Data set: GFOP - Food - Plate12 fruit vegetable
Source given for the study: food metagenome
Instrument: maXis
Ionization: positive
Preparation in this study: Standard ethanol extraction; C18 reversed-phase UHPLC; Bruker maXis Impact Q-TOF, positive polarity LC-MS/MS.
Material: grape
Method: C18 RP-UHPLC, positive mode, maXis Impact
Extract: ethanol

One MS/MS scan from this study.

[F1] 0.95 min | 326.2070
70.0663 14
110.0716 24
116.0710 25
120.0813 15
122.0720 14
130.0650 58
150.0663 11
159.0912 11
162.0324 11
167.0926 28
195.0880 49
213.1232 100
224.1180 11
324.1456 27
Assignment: Likely formula C16H27N3O4 ([M+H]+, ion C16H28N3O4+). Class: Polypeptides.
Peaks:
  110.0716: C5H8N3+
  116.0710: C5H10NO2+
  120.0813: C8H10N+
  122.0720: C6H8N3+
  130.0650: C9H8N+
  150.0663: C7H8N3O+
  159.0912: C10H11N2+
  162.0324: C9H6O3+•
  213.1232: C10H17N2O3+
  224.1180: C14H14N3+
Candidates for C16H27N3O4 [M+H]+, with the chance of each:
  Ile-Pro-Pro, CCC(C)C(N)C(=O)N1CCCC1C(=O)N1CCCC1C(=O)O (0.30)
  Leu-Pro-Pro, CC(C)CC(N)C(=O)N1CCCC1C(=O)N1CCCC1C(=O)O (0.22)
  other (0.48)
